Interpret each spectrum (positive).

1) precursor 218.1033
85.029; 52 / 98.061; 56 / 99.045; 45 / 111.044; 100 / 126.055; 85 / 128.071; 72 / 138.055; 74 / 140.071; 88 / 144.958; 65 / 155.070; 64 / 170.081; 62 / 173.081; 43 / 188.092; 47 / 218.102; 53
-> The ion is C9H16NO5+. Possibly formed in the source. (p = 1.00). RT 1.6 min.
Assigned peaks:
85.029 C4H5O2+
98.061 C5H8NO+
99.045 C5H7O2+
111.044 C6H7O2+
126.055 C6H8NO2+ (loss of C3H8O3)
128.071 C6H10NO2+ (loss of C3H6O3)
138.055 C7H8NO2+ (loss of C2H8O3)
140.071 C7H10NO2+ (loss of C2H6O3)
155.070 C8H11O3+ (loss of CH5NO2)
170.081 C8H12NO3+ (loss of CH4O2)
173.081 C8H13O4+ (loss of CH3NO)
188.092 C8H14NO4+ (loss of CH2O)
218.102 precursor

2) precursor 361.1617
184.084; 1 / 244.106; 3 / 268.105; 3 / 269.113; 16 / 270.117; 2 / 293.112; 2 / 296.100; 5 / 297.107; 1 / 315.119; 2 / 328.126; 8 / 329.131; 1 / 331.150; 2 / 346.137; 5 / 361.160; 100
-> Likely formula C15H24N2O8 ([M+H]+, ion C15H25N2O8+). Likely class: Carboxylic acids and derivatives. (p = 0.97). RT 1.6 min.
Assigned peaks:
244.106 C10H16N2O5+•
268.105 C12H16N2O5+•
269.113 C12H17N2O5+ (loss of C3H8O3)
293.112 C14H17N2O5+ (loss of CH8O3)
296.100 C13H16N2O6+•
297.107 C13H17N2O6+ (loss of C2H8O2)
315.119 C13H19N2O7+ (loss of C2H6O)
328.126 C14H20N2O7+•
331.150 C14H23N2O7+ (loss of CH2O)
346.137 C14H22N2O8+•
361.160 precursor

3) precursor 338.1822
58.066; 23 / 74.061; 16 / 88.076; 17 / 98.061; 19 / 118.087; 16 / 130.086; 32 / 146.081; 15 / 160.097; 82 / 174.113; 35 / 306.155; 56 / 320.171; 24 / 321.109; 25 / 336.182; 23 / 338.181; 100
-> The ion is C14H28NO8+. Likely class: Organooxygen compounds. (p = 1.00). RT 1.6 min.
Assigned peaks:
58.066 C3H8N+
74.061 C3H8NO+
88.076 C4H10NO+
98.061 C5H8NO+
118.087 C5H12NO2+
130.086 C6H12NO2+
146.081 C6H12NO3+
160.097 C7H14NO3+
174.113 C8H16NO3+
306.155 C13H24NO7+ (loss of CH4O)
320.171 C14H26NO7+ (loss of H2O)
338.181 precursor

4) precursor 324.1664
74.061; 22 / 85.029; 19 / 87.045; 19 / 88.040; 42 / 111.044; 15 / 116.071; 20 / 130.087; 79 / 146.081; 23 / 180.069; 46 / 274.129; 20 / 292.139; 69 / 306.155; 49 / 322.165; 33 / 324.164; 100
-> Likely formula C13H25NO8 ([M+H]+, ion C13H26NO8+). (p = 0.77). RT 1.6 min.
Assigned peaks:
74.061 C3H8NO+
85.029 C4H5O2+
87.045 C4H7O2+
88.040 C3H6NO2+
111.044 C6H7O2+
116.071 C5H10NO2+
130.087 C6H12NO2+
146.081 C6H12NO3+
274.129 C12H20NO6+ (loss of CH6O2)
292.139 C12H22NO7+ (loss of CH4O)
306.155 C13H24NO7+ (loss of H2O)
324.164 precursor

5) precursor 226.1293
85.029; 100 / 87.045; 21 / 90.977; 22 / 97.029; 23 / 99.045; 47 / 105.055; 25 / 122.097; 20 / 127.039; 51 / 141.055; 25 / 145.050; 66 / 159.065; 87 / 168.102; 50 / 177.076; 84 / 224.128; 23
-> Likely formula C8H16O6 ([M+NH4]+, ion C8H20NO6+). Likely class: Organooxygen compounds. (p = 0.99). RT 1.6 min.
Assigned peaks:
85.029 C4H5O2+
87.045 C4H7O2+
97.029 C5H5O2+
99.045 C5H7O2+
105.055 C4H9O3+
127.039 C6H7O3+ (loss of C2H13NO3)
141.055 C7H9O3+ (loss of CH11NO3)
145.050 C6H9O4+ (loss of C2H11NO2)
159.065 C7H11O4+ (loss of CH9NO2)
177.076 C7H13O5+ (loss of CH7NO)

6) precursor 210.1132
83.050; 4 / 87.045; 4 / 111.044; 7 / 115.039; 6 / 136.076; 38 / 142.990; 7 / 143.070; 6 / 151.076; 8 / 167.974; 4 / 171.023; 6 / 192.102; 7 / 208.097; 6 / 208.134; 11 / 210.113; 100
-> The ion is C11H16NO3+. (p = 1.00). RT 1.6 min.
Assigned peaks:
83.050 C5H7O+
87.045 C4H7O2+
111.044 C6H7O2+ (loss of C5H9NO)
115.039 C5H7O3+ (loss of C6H9N)
136.076 C8H10NO+ (loss of C3H6O2)
143.070 C7H11O3+ (loss of C4H5N)
151.076 C9H11O2+ (loss of C2H5NO)
192.102 C11H14NO2+ (loss of H2O)
210.113 precursor

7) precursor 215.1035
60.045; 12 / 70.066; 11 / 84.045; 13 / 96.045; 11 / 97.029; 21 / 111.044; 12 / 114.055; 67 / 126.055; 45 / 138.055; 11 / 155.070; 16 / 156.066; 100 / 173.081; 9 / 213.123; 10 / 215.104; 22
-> The ion is C9H15N2O4+. (p = 0.99). RT 1.6 min.
Assigned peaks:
60.045 C2H6NO+
70.066 C4H8N+
84.045 C4H6NO+
96.045 C5H6NO+
97.029 C5H5O2+
111.044 C6H7O2+
114.055 C5H8NO2+
126.055 C6H8NO2+ (loss of C3H7NO2)
138.055 C7H8NO2+ (loss of C2H7NO2)
155.070 C8H11O3+ (loss of CH4N2O)
156.066 C7H10NO3+ (loss of C2H5NO)
173.081 C8H13O4+ (loss of CH2N2)
215.104 precursor

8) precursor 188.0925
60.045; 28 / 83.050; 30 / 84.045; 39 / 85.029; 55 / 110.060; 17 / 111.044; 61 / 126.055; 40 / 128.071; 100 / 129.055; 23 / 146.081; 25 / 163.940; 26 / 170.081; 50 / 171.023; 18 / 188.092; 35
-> The ion is C8H14NO4+. Possibly formed in the source. (p = 1.00). RT 1.6 min.
Assigned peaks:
60.045 C2H6NO+
83.050 C5H7O+
84.045 C4H6NO+
85.029 C4H5O2+
110.060 C6H8NO+ (loss of C2H6O3)
111.044 C6H7O2+ (loss of C2H7NO2)
126.055 C6H8NO2+ (loss of C2H6O2)
128.071 C6H10NO2+ (loss of C2H4O2)
129.055 C6H9O3+ (loss of C2H5NO)
146.081 C6H12NO3+ (loss of C2H2O)
170.081 C8H12NO3+ (loss of H2O)
188.092 precursor

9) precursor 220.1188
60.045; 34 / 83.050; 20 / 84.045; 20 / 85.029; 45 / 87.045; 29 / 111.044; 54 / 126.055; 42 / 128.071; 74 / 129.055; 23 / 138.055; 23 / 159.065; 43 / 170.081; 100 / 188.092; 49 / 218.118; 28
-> Likely formula C9H17NO5 ([M+H]+, ion C9H18NO5+). Likely class: Organooxygen compounds. (p = 0.95). RT 1.6 min.
Assigned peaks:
60.045 C2H6NO+
83.050 C5H7O+
84.045 C4H6NO+
85.029 C4H5O2+
87.045 C4H7O2+
111.044 C6H7O2+
126.055 C6H8NO2+ (loss of C3H10O3)
128.071 C6H10NO2+ (loss of C3H8O3)
129.055 C6H9O3+ (loss of C3H9NO2)
138.055 C7H8NO2+ (loss of C2H10O3)
159.065 C7H11O4+ (loss of C2H7NO)
170.081 C8H12NO3+ (loss of CH6O2)
188.092 C8H14NO4+ (loss of CH4O)

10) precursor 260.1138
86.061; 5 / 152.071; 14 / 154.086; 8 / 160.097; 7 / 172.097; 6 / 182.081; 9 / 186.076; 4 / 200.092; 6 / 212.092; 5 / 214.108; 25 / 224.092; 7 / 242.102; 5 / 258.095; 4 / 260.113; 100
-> Likely formula C11H17NO6 ([M+H]+, ion C11H18NO6+). Likely class: Carboxylic acids and derivatives. (p = 0.92). RT 1.6 min.
Assigned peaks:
86.061 C4H8NO+
152.071 C8H10NO2+
154.086 C8H12NO2+
160.097 C7H14NO3+
172.097 C8H14NO3+ (loss of C3H4O3)
182.081 C9H12NO3+ (loss of C2H6O3)
186.076 C8H12NO4+ (loss of C3H6O2)
200.092 C9H14NO4+ (loss of C2H4O2)
212.092 C10H14NO4+ (loss of CH4O2)
214.108 C10H16NO4+ (loss of CH2O2)
224.092 C11H14NO4+ (loss of 2 H2O)
242.102 C11H16NO5+ (loss of H2O)
260.113 precursor

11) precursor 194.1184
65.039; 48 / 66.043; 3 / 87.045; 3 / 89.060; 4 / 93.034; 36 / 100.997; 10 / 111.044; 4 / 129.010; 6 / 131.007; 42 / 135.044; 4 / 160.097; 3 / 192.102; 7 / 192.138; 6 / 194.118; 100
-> The ion is C11H16NO2+. (p = 1.00). RT 1.7 min.
Assigned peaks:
65.039 C5H5+
87.045 C4H7O2+
93.034 C6H5O+
111.044 C6H7O2+ (loss of C5H9N)
135.044 C8H7O2+ (loss of C3H9N)
194.118 precursor

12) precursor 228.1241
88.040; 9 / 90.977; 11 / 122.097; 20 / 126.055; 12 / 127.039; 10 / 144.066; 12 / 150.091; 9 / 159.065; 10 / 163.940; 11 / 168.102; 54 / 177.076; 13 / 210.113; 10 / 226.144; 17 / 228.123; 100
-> Likely formula C11H17NO4 ([M+H]+, ion C11H18NO4+). Likely class: Carboxylic acids and derivatives. (p = 0.93). RT 1.7 min.
Assigned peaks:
88.040 C3H6NO2+
122.097 C8H12N+
126.055 C6H8NO2+
127.039 C6H7O3+
144.066 C6H10NO3+ (loss of C5H8O)
150.091 C9H12NO+ (loss of C2H6O3)
159.065 C7H11O4+ (loss of C4H7N)
168.102 C9H14NO2+ (loss of C2H4O2)
210.113 C11H16NO3+ (loss of H2O)
228.123 precursor

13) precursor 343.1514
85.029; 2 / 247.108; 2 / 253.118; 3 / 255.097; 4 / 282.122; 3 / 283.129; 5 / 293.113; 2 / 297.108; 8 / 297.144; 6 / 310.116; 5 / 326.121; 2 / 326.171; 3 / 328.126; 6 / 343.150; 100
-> Likely formula C15H22N2O7 ([M+H]+, ion C15H23N2O7+). Likely class: Carboxylic acids and derivatives. (p = 0.95). RT 1.8 min.
Assigned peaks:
85.029 C4H5O2+
247.108 C13H15N2O3+ (loss of C2H8O4)
253.118 C12H17N2O4+ (loss of C3H6O3)
255.097 C11H15N2O5+ (loss of C4H8O2)
282.122 C13H18N2O5+•
283.129 C13H19N2O5+ (loss of C2H4O2)
293.113 C14H17N2O5+ (loss of CH6O2)
297.108 C13H17N2O6+ (loss of C2H6O)
297.144 C14H21N2O5+ (loss of CH2O2)
310.116 C14H18N2O6+•
328.126 C14H20N2O7+•
343.150 precursor

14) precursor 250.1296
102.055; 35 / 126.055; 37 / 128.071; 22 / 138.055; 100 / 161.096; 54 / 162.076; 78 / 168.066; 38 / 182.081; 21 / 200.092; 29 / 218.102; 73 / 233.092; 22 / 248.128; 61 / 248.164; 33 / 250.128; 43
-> Likely formula C10H19NO6 ([M+H]+, ion C10H20NO6+). Likely class: Organooxygen compounds. (p = 0.90). RT 1.8 min.
Assigned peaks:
102.055 C4H8NO2+
126.055 C6H8NO2+
128.071 C6H10NO2+
138.055 C7H8NO2+
162.076 C6H12NO4+ (loss of C4H8O2)
168.066 C8H10NO3+ (loss of C2H10O3)
182.081 C9H12NO3+ (loss of CH8O3)
200.092 C9H14NO4+ (loss of CH6O2)
218.102 C9H16NO5+ (loss of CH4O)
250.128 precursor

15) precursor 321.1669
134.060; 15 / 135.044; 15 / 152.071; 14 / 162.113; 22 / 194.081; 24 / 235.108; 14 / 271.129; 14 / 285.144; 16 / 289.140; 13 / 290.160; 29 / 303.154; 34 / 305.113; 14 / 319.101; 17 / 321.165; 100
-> Likely formula C13H24N2O7 ([M+H]+, ion C13H25N2O7+). (p = 0.95). RT 1.8 min.
Assigned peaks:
134.060 C8H8NO+
135.044 C8H7O2+
152.071 C8H10NO2+
162.113 C7H16NO3+
194.081 C10H12NO3+
235.108 C12H15N2O3+ (loss of CH10O4)
271.129 C12H19N2O5+ (loss of CH6O2)
285.144 C13H21N2O5+ (loss of 2 H2O)
289.140 C12H21N2O6+ (loss of CH4O)
303.154 C13H23N2O6+ (loss of H2O)
321.165 precursor

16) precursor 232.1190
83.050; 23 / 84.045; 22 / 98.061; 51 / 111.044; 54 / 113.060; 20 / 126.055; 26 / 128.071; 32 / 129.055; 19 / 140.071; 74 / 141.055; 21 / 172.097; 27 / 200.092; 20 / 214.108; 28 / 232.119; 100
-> The ion is C10H18NO5+. (p = 1.00). RT 1.8 min.
Assigned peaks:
83.050 C5H7O+
84.045 C4H6NO+
98.061 C5H8NO+
111.044 C6H7O2+
113.060 C6H9O2+
126.055 C6H8NO2+
128.071 C6H10NO2+
129.055 C6H9O3+
140.071 C7H10NO2+ (loss of C3H8O3)
141.055 C7H9O3+ (loss of C3H9NO2)
172.097 C8H14NO3+ (loss of C2H4O2)
200.092 C9H14NO4+ (loss of CH4O)
214.108 C10H16NO4+ (loss of H2O)
232.119 precursor

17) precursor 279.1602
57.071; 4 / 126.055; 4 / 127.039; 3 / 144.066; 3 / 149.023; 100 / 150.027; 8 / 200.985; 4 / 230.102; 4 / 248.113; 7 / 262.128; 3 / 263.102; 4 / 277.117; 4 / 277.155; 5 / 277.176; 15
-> Likely formula C16H22O4 ([M+H]+, ion C16H23O4+). Likely class: Benzene and substituted derivatives. (p = 0.99). RT 1.8 min.
Assigned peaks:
149.023 C8H5O3+
Candidates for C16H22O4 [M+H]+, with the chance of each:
0.24 Dibutyl phthalate, CCCCOC(=O)c1ccccc1C(=O)OCCCC
0.20 Butyl isobutyl phthalate, CCCCOC(=O)c1ccccc1C(=O)OCC(C)C
0.06 Octyl hydrogen phthalate, CCCCCCCCOC(=O)c1ccccc1C(=O)O
0.03 Diisobutyl phthalate, CC(C)COC(=O)c1ccccc1C(=O)OCC(C)C
0.47 other

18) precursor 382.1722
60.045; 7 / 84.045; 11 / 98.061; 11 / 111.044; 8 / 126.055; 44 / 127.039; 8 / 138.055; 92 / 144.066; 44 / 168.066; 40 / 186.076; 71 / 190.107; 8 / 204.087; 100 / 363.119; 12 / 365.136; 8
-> Likely formula C15H27NO10 ([M+H]+, ion C15H28NO10+). Likely class: Organooxygen compounds. (p = 0.97). RT 1.8 min.
Assigned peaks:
60.045 C2H6NO+
84.045 C4H6NO+
98.061 C5H8NO+
111.044 C6H7O2+
126.055 C6H8NO2+
127.039 C6H7O3+
138.055 C7H8NO2+
144.066 C6H10NO3+
168.066 C8H10NO3+
186.076 C8H12NO4+
190.107 C8H16NO4+
204.087 C8H14NO5+

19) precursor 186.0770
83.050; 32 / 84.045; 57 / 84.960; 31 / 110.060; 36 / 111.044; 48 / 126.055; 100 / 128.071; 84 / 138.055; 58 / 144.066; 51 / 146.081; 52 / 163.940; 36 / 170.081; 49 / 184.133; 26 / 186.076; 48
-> The ion is C8H12NO4+. (p = 0.99) Possibly an in-source product of scan 18. RT 1.8 min.
Assigned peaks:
83.050 C5H7O+
84.045 C4H6NO+
110.060 C6H8NO+ (loss of C2H4O3)
111.044 C6H7O2+ (loss of C2H5NO2)
126.055 C6H8NO2+ (loss of C2H4O2)
128.071 C6H10NO2+ (loss of C2H2O2)
138.055 C7H8NO2+ (loss of CH4O2)
144.066 C6H10NO3+ (loss of C2H2O)
186.076 precursor

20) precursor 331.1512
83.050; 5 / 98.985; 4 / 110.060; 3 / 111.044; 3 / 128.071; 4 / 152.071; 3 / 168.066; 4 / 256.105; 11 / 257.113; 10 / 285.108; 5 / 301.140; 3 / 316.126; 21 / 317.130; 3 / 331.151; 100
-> Likely formula C14H22N2O7 ([M+H]+, ion C14H23N2O7+). (p = 0.95). RT 1.8 min.
Assigned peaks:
83.050 C5H7O+
110.060 C6H8NO+
111.044 C6H7O2+
128.071 C6H10NO2+
152.071 C8H10NO2+
168.066 C8H10NO3+
256.105 C11H16N2O5+•
257.113 C11H17N2O5+ (loss of C3H6O2)
285.108 C12H17N2O6+ (loss of C2H6O)
301.140 C13H21N2O6+ (loss of CH2O)
316.126 C13H20N2O7+•
331.151 precursor

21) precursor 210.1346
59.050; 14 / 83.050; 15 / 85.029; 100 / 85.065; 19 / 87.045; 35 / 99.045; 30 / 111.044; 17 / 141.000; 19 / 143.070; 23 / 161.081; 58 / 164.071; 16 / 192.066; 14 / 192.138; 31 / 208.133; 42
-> Likely formula C8H16O5 ([M+NH4]+, ion C8H20NO5+). Likely class: Organooxygen compounds. (p = 0.96). RT 1.9 min.
Assigned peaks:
59.050 C3H7O+
83.050 C5H7O+
85.029 C4H5O2+
85.065 C5H9O+
87.045 C4H7O2+
99.045 C5H7O2+
111.044 C6H7O2+ (loss of C2H13NO3)
143.070 C7H11O3+ (loss of CH9NO2)
161.081 C7H13O4+ (loss of CH7NO)

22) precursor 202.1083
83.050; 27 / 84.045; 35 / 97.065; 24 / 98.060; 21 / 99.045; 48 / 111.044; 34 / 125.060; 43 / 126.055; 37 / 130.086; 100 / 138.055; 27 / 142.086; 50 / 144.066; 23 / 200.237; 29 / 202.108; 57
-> The ion is C9H16NO4+. (p = 1.00). RT 2.2 min.
Assigned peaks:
83.050 C5H7O+
84.045 C4H6NO+
97.065 C6H9O+
98.060 C5H8NO+
99.045 C5H7O2+
111.044 C6H7O2+ (loss of C3H9NO2)
125.060 C7H9O2+ (loss of C2H7NO2)
126.055 C6H8NO2+ (loss of C3H8O2)
130.086 C6H12NO2+ (loss of C3H4O2)
138.055 C7H8NO2+ (loss of C2H8O2)
142.086 C7H12NO2+ (loss of C2H4O2)
144.066 C6H10NO3+ (loss of C3H6O)
202.108 precursor

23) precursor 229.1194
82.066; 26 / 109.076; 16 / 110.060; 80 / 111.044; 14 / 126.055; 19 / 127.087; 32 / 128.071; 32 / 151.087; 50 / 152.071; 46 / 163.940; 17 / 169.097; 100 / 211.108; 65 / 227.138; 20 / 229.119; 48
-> The ion is C10H17N2O4+. (p = 1.00). RT 2.2 min.
Assigned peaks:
82.066 C5H8N+
109.076 C6H9N2+
110.060 C6H8NO+
111.044 C6H7O2+
126.055 C6H8NO2+
127.087 C6H11N2O+
128.071 C6H10NO2+
151.087 C8H11N2O+ (loss of C2H6O3)
152.071 C8H10NO2+ (loss of C2H7NO2)
169.097 C8H13N2O2+ (loss of C2H4O2)
211.108 C10H15N2O3+ (loss of H2O)
229.119 precursor

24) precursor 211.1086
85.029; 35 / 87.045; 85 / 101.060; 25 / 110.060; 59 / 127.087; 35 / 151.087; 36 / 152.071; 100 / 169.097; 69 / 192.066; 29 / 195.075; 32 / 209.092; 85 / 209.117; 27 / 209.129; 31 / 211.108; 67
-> The ion is C10H15N2O3+. (p = 0.99) May be an in-source fragment of scan 23. RT 2.2 min.
Assigned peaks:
85.029 C4H5O2+
87.045 C4H7O2+
101.060 C5H9O2+
110.060 C6H8NO+
127.087 C6H11N2O+ (loss of C4H4O2)
151.087 C8H11N2O+ (loss of C2H4O2)
152.071 C8H10NO2+ (loss of C2H5NO)
169.097 C8H13N2O2+ (loss of C2H2O)
211.108 precursor

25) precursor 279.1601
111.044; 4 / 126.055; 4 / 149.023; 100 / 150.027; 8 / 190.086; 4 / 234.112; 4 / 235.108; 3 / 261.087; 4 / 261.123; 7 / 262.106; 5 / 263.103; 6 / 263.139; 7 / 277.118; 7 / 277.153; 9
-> Likely formula C16H22O4 ([M+H]+, ion C16H23O4+). Likely class: Benzene and substituted derivatives. (p = 0.97). RT 2.2 min.
Assigned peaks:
149.023 C8H5O3+
Candidates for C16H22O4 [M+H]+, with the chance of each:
0.24 Dibutyl phthalate, CCCCOC(=O)c1ccccc1C(=O)OCCCC
0.05 Diisobutyl phthalate, CC(C)COC(=O)c1ccccc1C(=O)OCC(C)C
0.03 Butyl isobutyl phthalate, CCCCOC(=O)c1ccccc1C(=O)OCC(C)C
0.68 other

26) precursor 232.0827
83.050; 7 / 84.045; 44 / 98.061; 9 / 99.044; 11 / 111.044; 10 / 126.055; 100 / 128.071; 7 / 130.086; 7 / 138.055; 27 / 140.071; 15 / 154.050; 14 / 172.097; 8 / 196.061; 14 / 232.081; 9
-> The ion is C9H14NO6+. (p = 1.00). RT 2.2 min.
Assigned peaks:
83.050 C5H7O+
84.045 C4H6NO+
98.061 C5H8NO+
99.044 C5H7O2+
111.044 C6H7O2+
126.055 C6H8NO2+
128.071 C6H10NO2+
130.086 C6H12NO2+
138.055 C7H8NO2+ (loss of C2H6O4)
140.071 C7H10NO2+ (loss of C2H4O4)
154.050 C7H8NO3+ (loss of C2H6O3)
196.061 C9H10NO4+ (loss of 2 H2O)
232.081 precursor

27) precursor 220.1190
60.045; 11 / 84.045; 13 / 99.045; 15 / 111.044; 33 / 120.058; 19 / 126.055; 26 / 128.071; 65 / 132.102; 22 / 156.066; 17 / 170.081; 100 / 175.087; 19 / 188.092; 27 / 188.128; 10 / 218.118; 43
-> Likely formula C9H17NO5 ([M+H]+, ion C9H18NO5+). Likely class: Organooxygen compounds. (p = 0.94). RT 2.2 min.
Assigned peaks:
60.045 C2H6NO+
84.045 C4H6NO+
99.045 C5H7O2+
111.044 C6H7O2+
120.058 C8H8O+•
126.055 C6H8NO2+ (loss of C3H10O3)
128.071 C6H10NO2+ (loss of C3H8O3)
132.102 C6H14NO2+ (loss of C3H4O3)
156.066 C7H10NO3+ (loss of C2H8O2)
170.081 C8H12NO3+ (loss of CH6O2)
188.092 C8H14NO4+ (loss of CH4O)

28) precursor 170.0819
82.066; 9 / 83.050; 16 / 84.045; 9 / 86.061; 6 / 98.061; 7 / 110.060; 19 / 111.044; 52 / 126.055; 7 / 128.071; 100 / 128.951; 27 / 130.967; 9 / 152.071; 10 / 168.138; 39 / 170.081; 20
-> The ion is C8H12NO3+. (p = 0.99). RT 2.2 min.
Assigned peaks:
82.066 C5H8N+ (loss of C3H4O3)
83.050 C5H7O+ (loss of C3H5NO2)
84.045 C4H6NO+ (loss of C4H6O2)
86.061 C4H8NO+ (loss of C4H4O2)
98.061 C5H8NO+ (loss of C3H4O2)
110.060 C6H8NO+ (loss of C2H4O2)
111.044 C6H7O2+ (loss of C2H5NO)
126.055 C6H8NO2+ (loss of C2H4O)
128.071 C6H10NO2+ (loss of C2H2O)
152.071 C8H10NO2+ (loss of H2O)
170.081 precursor

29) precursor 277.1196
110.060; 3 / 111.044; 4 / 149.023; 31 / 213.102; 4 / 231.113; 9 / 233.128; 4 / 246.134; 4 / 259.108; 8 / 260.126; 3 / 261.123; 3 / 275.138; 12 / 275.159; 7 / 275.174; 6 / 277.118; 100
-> The ion is C14H17N2O4+. (p = 0.99). RT 2.3 min.
Assigned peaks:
110.060 C6H8NO+
111.044 C6H7O2+
149.023 C8H5O3+
213.102 C13H13N2O+ (loss of CH2O2 + H2O)
231.113 C13H15N2O2+ (loss of CH2O2)
233.128 C13H17N2O2+ (loss of CO2)
259.108 C14H15N2O3+ (loss of H2O)
277.118 precursor

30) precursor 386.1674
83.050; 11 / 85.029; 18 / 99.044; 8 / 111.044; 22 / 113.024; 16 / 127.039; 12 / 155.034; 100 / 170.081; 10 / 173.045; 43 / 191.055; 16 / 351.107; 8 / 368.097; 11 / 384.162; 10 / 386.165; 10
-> Likely formula C14H24O11 ([M+NH4]+, ion C14H28NO11+). Likely class: Organooxygen compounds. (p = 0.97). RT 2.3 min.
Assigned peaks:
83.050 C5H7O+
85.029 C4H5O2+
99.044 C5H7O2+
111.044 C6H7O2+
113.024 C5H5O3+
127.039 C6H7O3+
155.034 C7H7O4+
170.081 C8H12NO3+
173.045 C7H9O5+
191.055 C7H11O6+
386.165 precursor

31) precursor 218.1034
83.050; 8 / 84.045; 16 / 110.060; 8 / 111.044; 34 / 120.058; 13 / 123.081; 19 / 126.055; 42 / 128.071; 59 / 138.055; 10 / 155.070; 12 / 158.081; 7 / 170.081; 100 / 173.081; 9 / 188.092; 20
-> The ion is C9H16NO5+. (p = 1.00). RT 2.3 min.
Assigned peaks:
83.050 C5H7O+
84.045 C4H6NO+
110.060 C6H8NO+
111.044 C6H7O2+
120.058 C8H8O+•
123.081 C8H11O+ (loss of CH5NO4)
126.055 C6H8NO2+ (loss of C3H8O3)
128.071 C6H10NO2+ (loss of C3H6O3)
138.055 C7H8NO2+ (loss of C2H8O3)
155.070 C8H11O3+ (loss of CH5NO2)
158.081 C7H12NO3+ (loss of C2H4O2)
170.081 C8H12NO3+ (loss of CH4O2)
173.081 C8H13O4+ (loss of CH3NO)
188.092 C8H14NO4+ (loss of CH2O)

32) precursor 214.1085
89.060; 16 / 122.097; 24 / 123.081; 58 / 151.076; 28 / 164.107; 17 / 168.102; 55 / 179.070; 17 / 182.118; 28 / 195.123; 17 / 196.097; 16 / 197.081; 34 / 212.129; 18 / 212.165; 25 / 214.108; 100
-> The ion is C10H16NO4+. (p = 1.00). RT 2.3 min.
Assigned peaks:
89.060 C4H9O2+
122.097 C8H12N+ (loss of C2H4O4)
123.081 C8H11O+ (loss of C2H5NO3)
151.076 C9H11O2+ (loss of CH5NO2)
168.102 C9H14NO2+ (loss of CH2O2)
179.070 C10H11O3+ (loss of H2O + NH3)
196.097 C10H14NO3+ (loss of H2O)
197.081 C10H13O4+ (loss of NH3)
214.108 precursor

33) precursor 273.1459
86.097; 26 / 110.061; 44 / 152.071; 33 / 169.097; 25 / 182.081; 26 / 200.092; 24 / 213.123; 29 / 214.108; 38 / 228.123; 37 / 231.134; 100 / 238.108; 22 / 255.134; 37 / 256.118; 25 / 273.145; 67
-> The ion is C12H21N2O5+. (p = 0.99). RT 2.3 min.
Assigned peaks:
86.097 C5H12N+
110.061 C6H8NO+
152.071 C8H10NO2+
169.097 C8H13N2O2+
182.081 C9H12NO3+ (loss of C3H9NO2)
200.092 C9H14NO4+ (loss of C3H7NO)
213.123 C10H17N2O3+ (loss of C2H4O2)
214.108 C10H16NO4+ (loss of C2H5NO)
228.123 C11H18NO4+ (loss of CH3NO)
231.134 C10H19N2O4+ (loss of C2H2O)
238.108 C12H16NO4+ (loss of H2O + NH3)
255.134 C12H19N2O4+ (loss of H2O)
256.118 C12H18NO5+ (loss of NH3)
273.145 precursor

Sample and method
Listed for the study as a whole: Synechococcus, environmental samples
Mass spectrometer: Q Exactive HF-X
Preparation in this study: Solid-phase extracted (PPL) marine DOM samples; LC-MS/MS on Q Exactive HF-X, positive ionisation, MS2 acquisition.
Method: positive mode, MS2, Q Exactive HF-X
Project: DOM Interlab-LCMS 2021 - lab 18
MassIVE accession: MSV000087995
